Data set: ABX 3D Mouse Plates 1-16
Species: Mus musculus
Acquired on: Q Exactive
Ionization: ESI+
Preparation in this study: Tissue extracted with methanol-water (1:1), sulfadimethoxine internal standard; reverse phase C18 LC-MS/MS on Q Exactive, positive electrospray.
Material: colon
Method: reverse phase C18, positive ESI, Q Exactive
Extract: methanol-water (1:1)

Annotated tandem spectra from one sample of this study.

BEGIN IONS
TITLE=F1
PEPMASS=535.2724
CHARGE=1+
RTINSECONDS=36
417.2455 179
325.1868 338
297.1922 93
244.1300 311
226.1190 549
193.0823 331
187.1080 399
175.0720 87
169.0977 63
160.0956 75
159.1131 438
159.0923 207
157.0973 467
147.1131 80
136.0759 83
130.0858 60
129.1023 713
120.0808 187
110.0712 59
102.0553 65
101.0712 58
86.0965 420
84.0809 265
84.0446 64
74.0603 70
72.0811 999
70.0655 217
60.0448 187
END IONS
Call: Ion C21H39N6O10+, likely [M+H]+ of C21H38N6O10; structure open.
Fragment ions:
- 60.0448 C2H6NO+
- 70.0655 C4H8N+
- 72.0811 C4H10N+
- 74.0603 C3H8NO+
- 84.0446 C4H6NO+
- 84.0809 C5H10N+
- 86.0965 C5H12N+
- 101.0712 C4H9N2O+
- 102.0553 C4H8NO2+
- 110.0712 C5H8N3+
- 120.0808 C8H10N+
- 129.1023 C6H13N2O+
- 130.0858 C6H12NO2+
- 136.0759 C8H10NO+
- 147.1131 C6H15N2O2+
- 157.0973 C7H13N2O2+
- 159.0923 C10H11N2+
- 159.1131 C7H15N2O2+
- 169.0977 C8H13N2O2+
- 187.1080 C8H15N2O3+
- 193.0823 C6H13N2O5+
- 226.1190 C10H16N3O3+
- 244.1300 C10H18N3O4+

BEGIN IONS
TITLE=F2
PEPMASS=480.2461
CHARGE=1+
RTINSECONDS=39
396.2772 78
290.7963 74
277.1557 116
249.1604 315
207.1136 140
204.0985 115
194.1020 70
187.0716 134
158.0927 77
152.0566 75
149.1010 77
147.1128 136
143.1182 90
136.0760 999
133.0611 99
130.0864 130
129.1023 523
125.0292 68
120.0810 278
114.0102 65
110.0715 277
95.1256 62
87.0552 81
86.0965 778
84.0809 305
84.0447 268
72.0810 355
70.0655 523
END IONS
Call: Ion C22H34N5O7+, likely [M+H]+ of C22H33N5O7; structure open.
Fragment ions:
- 70.0655 C4H8N+
- 72.0810 C4H10N+
- 84.0447 C4H6NO+
- 84.0809 C5H10N+
- 86.0965 C5H12N+
- 87.0552 C3H7N2O+
- 110.0715 C5H8N3+
- 120.0810 C8H10N+
- 129.1023 C6H13N2O+
- 130.0864 C6H12NO2+
- 133.0611 C4H9N2O3+
- 136.0760 C8H10NO+
- 143.1182 C7H15N2O+
- 147.1128 C6H15N2O2+
- 152.0566 C5H6N5O+
- 158.0927 C6H12N3O2+
- 187.0716 C7H11N2O4+
- 194.1020 C7H16NO5+
- 204.0985 C7H14N3O4+
- 207.1136 C11H15N2O2+
- 249.1604 C14H21N2O2+
- 277.1557 C15H21N2O3+

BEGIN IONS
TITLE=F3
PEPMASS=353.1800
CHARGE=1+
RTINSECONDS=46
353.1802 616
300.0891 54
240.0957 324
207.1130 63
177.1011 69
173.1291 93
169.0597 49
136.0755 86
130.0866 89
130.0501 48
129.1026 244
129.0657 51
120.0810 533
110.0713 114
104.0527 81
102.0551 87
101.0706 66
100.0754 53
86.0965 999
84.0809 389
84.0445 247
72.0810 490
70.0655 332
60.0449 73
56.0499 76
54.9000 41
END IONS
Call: Ion C14H26N4NaO5+, likely [M+Na]+ of C14H26N4O5; structure open. This ion alone may not settle the call.
Fragment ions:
- 56.0499 C3H6N+
- 60.0449 C2H6NO+
- 70.0655 C4H8N+
- 72.0810 C4H10N+
- 84.0445 C4H6NO+
- 84.0809 C5H10N+
- 86.0965 C5H12N+
- 100.0754 C5H10NO+
- 101.0706 C4H9N2O+
- 102.0551 C4H8NO2+
- 110.0713 C5H8N3+
- 120.0810 C8H10N+
- 129.0657 C5H9N2O2+
- 129.1026 C6H13N2O+
- 130.0501 C5H8NO3+
- 130.0866 C6H12NO2+
- 136.0755 C8H10NO+
- 173.1291 C8H17N2O2+
- 207.1130 C11H15N2O2+
- 240.0957 C8H15N3NaO4+
- 353.1802 precursor

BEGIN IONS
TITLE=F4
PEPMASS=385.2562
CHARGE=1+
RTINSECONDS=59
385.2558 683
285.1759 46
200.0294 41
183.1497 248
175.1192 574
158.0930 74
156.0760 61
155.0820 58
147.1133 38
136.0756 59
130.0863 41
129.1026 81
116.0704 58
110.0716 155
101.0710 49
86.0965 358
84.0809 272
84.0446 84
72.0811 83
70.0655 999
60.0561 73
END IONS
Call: Ion C17H33N6O4+, likely [M+H]+ of C17H32N6O4; structure open.
Fragment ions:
- 70.0655 C4H8N+
- 72.0811 C4H10N+
- 84.0446 C4H6NO+
- 84.0809 C5H10N+
- 86.0965 C5H12N+
- 101.0710 C4H9N2O+
- 110.0716 C5H8N3+
- 116.0704 C5H10NO2+
- 129.1026 C6H13N2O+
- 130.0863 C6H12NO2+
- 136.0756 C8H10NO+
- 155.0820 C7H11N2O2+
- 156.0760 C6H10N3O2+
- 158.0930 C6H12N3O2+
- 175.1192 C6H15N4O2+
- 183.1497 C10H19N2O+
- 385.2558 precursor

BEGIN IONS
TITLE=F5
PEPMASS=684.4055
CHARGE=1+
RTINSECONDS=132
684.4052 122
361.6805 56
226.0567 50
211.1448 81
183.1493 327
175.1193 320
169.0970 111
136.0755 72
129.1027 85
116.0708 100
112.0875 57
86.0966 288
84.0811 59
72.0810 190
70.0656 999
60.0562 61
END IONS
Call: Ion formula C30H54N9O9+; adduct and structure open.
Fragment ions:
- 70.0656 C4H8N+
- 72.0810 C4H10N+
- 84.0811 C5H10N+
- 86.0966 C5H12N+
- 112.0875 C5H10N3+
- 116.0708 C5H10NO2+
- 129.1027 C6H13N2O+
- 136.0755 C8H10NO+
- 169.0970 C8H13N2O2+
- 175.1193 C6H15N4O2+
- 183.1493 C10H19N2O+
- 211.1448 C11H19N2O2+
- 684.4052 precursor

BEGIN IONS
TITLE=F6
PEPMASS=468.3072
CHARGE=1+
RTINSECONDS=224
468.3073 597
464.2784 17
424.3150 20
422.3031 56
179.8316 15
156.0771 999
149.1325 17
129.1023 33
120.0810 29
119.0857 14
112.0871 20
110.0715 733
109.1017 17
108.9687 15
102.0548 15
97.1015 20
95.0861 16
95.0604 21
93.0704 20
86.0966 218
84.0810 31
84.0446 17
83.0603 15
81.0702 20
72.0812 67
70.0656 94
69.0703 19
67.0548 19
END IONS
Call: Ion C24H42N3O6+, likely [M+H]+ of C24H41N3O6; structure open. Likely class: Carboxylic acids and derivatives.
Fragment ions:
- 70.0656 C4H8N+
- 72.0812 C4H10N+
- 86.0966 C5H12N+
- 110.0715 C5H8N3+
- 156.0771 C6H10N3O2+
- 422.3031 C23H40N3O4+ loss of CH2O2
- 468.3073 precursor

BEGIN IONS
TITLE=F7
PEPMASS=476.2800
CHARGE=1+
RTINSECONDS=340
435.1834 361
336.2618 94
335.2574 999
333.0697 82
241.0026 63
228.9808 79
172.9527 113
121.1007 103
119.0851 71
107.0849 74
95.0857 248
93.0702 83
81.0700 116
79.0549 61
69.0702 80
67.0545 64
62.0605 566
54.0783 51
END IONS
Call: Ion C23H43NO7P+, likely [M+H]+ of C23H42NO7P; structure open. Likely class: Glycerophospholipids.
Fragment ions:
- 62.0605 C2H8NO+
- 67.0545 C5H7+
- 69.0702 C5H9+
- 79.0549 C6H7+
- 81.0700 C6H9+
- 93.0702 C7H9+
- 95.0857 C7H11+
- 107.0849 C8H11+
- 119.0851 C9H11+
- 121.1007 C9H13+
- 335.2574 C21H35O3+

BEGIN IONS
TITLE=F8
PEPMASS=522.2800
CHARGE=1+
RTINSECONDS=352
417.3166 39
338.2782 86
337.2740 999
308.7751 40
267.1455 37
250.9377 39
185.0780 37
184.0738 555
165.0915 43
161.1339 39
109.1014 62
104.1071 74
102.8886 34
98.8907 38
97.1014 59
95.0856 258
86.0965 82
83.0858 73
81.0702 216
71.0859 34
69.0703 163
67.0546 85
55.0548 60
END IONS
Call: Ion C24H45NO9P+, likely [M+H]+ of C24H44NO9P; structure open. Likely class: Glycerophospholipids.
Fragment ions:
- 55.0548 C4H7+
- 67.0546 C5H7+
- 69.0703 C5H9+
- 81.0702 C6H9+
- 83.0858 C6H11+
- 86.0965 C5H12N+
- 95.0856 C7H11+
- 97.1014 C7H13+
- 104.1071 C5H14NO+
- 109.1014 C8H13+
- 165.0915 C10H13O2+
- 184.0738 C5H15NO4P+
- 337.2740 C21H37O3+

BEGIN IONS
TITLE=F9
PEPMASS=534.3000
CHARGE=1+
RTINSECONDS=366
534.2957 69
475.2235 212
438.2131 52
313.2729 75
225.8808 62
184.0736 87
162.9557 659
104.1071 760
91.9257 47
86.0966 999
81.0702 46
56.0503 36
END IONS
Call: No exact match. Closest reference: LPC 16:0 ([M+Na]+ 518.3217), shifted by +15.9772 (+S -O). That gives C24H50NO6PS ([M+Na]+). The link is tentative.
Fragment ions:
- 81.0702 C6H9+
- 86.0966 C5H12N+
- 104.1071 C5H14NO+
- 313.2729 C19H37O3+
- 534.2957 precursor

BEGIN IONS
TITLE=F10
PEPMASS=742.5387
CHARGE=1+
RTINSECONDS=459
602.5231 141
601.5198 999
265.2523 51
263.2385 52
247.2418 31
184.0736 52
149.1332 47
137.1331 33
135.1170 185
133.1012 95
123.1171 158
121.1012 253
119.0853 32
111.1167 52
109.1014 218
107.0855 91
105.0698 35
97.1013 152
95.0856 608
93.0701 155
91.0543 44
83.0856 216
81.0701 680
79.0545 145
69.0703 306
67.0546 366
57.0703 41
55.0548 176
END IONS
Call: Ion formula C41H77NO8P+; adduct and structure open.
Fragment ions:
- 55.0548 C4H7+
- 57.0703 C4H9+
- 67.0546 C5H7+
- 69.0703 C5H9+
- 79.0545 C6H7+
- 81.0701 C6H9+
- 83.0856 C6H11+
- 91.0543 C7H7+
- 93.0701 C7H9+
- 95.0856 C7H11+
- 97.1013 C7H13+
- 107.0855 C8H11+
- 109.1014 C8H13+
- 111.1167 C8H15+
- 121.1012 C9H13+
- 123.1171 C9H15+
- 133.1012 C10H13+
- 135.1170 C10H15+
- 149.1332 C11H17+
- 184.0736 C5H15NO4P+
- 265.2523 C18H33O+
- 601.5198 C39H69O4+

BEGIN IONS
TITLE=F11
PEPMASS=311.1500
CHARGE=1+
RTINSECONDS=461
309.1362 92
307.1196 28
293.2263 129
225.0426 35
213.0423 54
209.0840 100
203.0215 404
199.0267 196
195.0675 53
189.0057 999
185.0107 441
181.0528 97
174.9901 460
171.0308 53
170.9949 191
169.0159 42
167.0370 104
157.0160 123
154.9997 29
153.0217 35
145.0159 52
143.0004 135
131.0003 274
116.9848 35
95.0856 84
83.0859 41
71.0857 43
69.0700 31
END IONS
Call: Unknown.

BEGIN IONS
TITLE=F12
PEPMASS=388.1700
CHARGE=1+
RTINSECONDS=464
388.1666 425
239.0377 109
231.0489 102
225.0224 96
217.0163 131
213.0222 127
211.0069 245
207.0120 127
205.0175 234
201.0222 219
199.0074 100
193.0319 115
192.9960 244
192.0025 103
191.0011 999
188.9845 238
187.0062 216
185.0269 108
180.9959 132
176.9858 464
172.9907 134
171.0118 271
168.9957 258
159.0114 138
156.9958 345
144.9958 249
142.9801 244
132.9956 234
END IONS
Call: Unknown.

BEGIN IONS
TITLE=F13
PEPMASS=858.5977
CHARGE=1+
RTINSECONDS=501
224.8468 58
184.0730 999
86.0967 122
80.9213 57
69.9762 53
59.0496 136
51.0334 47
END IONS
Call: PC 42:8, C50H84NO8P, [M+H]+; phosphatidylcholine by its class-specific fragments. Only the total of carbons and double bonds is known.
Fragment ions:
- 59.0496 C3H7O+
- 86.0967 C5H12N+
- 184.0730 C5H15NO4P+

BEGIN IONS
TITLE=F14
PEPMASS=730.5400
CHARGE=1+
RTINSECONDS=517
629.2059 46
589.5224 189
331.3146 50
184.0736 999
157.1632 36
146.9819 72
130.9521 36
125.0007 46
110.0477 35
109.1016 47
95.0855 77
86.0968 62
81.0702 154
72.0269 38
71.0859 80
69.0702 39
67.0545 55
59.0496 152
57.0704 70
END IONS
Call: Ion formula C40H77NO8P+; adduct and structure open.
Fragment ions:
- 57.0704 C4H9+
- 59.0496 C3H7O+
- 67.0545 C5H7+
- 71.0859 C5H11+
- 81.0702 C6H9+
- 86.0968 C5H12N+
- 95.0855 C7H11+
- 109.1016 C8H13+
- 125.0007 C2H6O4P+
- 184.0736 C5H15NO4P+

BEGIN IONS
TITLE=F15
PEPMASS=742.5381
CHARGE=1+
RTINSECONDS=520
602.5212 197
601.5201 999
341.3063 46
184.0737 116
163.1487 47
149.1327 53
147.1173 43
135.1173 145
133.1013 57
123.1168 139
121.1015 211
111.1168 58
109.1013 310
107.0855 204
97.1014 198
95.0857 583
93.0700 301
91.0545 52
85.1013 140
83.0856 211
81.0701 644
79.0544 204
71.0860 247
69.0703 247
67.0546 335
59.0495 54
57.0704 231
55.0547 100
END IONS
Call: Ion formula C41H77NO8P+; adduct and structure open. Likely class: Glycerophospholipids.
Fragment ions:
- 55.0547 C4H7+
- 57.0704 C4H9+
- 59.0495 C3H7O+
- 67.0546 C5H7+
- 69.0703 C5H9+
- 71.0860 C5H11+
- 79.0544 C6H7+
- 81.0701 C6H9+
- 83.0856 C6H11+
- 85.1013 C6H13+
- 91.0545 C7H7+
- 93.0700 C7H9+
- 95.0857 C7H11+
- 97.1014 C7H13+
- 107.0855 C8H11+
- 109.1013 C8H13+
- 111.1168 C8H15+
- 121.1015 C9H13+
- 123.1168 C9H15+
- 133.1013 C10H13+
- 135.1173 C10H15+
- 147.1173 C11H15+
- 149.1327 C11H17+
- 163.1487 C12H19+
- 184.0737 C5H15NO4P+
- 341.3063 C21H41O3+
- 601.5201 C39H69O4+

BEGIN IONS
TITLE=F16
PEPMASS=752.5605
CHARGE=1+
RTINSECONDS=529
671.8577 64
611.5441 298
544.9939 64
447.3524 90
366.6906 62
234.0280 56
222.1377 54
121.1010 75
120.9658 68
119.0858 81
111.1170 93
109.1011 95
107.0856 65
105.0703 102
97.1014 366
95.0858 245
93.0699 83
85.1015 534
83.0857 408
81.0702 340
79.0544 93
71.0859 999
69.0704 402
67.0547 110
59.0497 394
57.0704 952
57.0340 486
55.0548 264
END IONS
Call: Ion formula C43H79NO7P+; adduct and structure open.
Fragment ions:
- 55.0548 C4H7+
- 57.0340 C3H5O+
- 57.0704 C4H9+
- 59.0497 C3H7O+
- 67.0547 C5H7+
- 69.0704 C5H9+
- 71.0859 C5H11+
- 79.0544 C6H7+
- 81.0702 C6H9+
- 83.0857 C6H11+
- 85.1015 C6H13+
- 93.0699 C7H9+
- 95.0858 C7H11+
- 97.1014 C7H13+
- 105.0703 C8H9+
- 107.0856 C8H11+
- 109.1011 C8H13+
- 111.1170 C8H15+
- 119.0858 C9H11+
- 121.1010 C9H13+

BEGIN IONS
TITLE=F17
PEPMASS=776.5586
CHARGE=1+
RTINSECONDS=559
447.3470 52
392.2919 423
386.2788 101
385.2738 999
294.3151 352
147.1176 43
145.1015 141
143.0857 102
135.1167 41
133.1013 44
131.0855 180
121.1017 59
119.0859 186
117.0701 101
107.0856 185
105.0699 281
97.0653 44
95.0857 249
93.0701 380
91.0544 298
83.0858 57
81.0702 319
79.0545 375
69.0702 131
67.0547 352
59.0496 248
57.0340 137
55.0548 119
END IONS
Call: Ion formula C45H79NO7P+; adduct and structure open.
Fragment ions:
- 55.0548 C4H7+
- 57.0340 C3H5O+
- 59.0496 C3H7O+
- 67.0547 C5H7+
- 69.0702 C5H9+
- 79.0545 C6H7+
- 81.0702 C6H9+
- 83.0858 C6H11+
- 91.0544 C7H7+
- 93.0701 C7H9+
- 95.0857 C7H11+
- 97.0653 C6H9O+
- 105.0699 C8H9+
- 107.0856 C8H11+
- 117.0701 C9H9+
- 119.0859 C9H11+
- 121.1017 C9H13+
- 131.0855 C10H11+
- 133.1013 C10H13+
- 135.1167 C10H15+
- 143.0857 C11H11+
- 145.1015 C11H13+
- 147.1176 C11H15+
- 294.3151 C20H40N+
- 385.2738 C25H37O3+
- 392.2919 C20H43NO4P+
- 447.3470 C28H47O4+

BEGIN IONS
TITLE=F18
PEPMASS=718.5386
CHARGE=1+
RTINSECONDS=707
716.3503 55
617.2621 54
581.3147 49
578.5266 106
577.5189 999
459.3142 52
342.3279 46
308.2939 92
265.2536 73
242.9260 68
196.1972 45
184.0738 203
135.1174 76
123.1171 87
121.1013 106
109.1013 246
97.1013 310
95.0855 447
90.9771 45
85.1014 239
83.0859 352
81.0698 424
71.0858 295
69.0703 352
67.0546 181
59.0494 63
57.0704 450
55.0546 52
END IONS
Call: Ion formula C39H77NO8P+; adduct and structure open. Likely class: Glycerophospholipids.
Fragment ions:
- 55.0546 C4H7+
- 57.0704 C4H9+
- 59.0494 C3H7O+
- 67.0546 C5H7+
- 69.0703 C5H9+
- 71.0858 C5H11+
- 81.0698 C6H9+
- 83.0859 C6H11+
- 85.1014 C6H13+
- 95.0855 C7H11+
- 97.1013 C7H13+
- 109.1013 C8H13+
- 121.1013 C9H13+
- 123.1171 C9H15+
- 135.1174 C10H15+
- 184.0738 C5H15NO4P+
- 265.2536 C18H33O+
- 308.2939 C20H38NO+
- 577.5189 C37H69O4+
- 578.5266 C33H73NO4P+
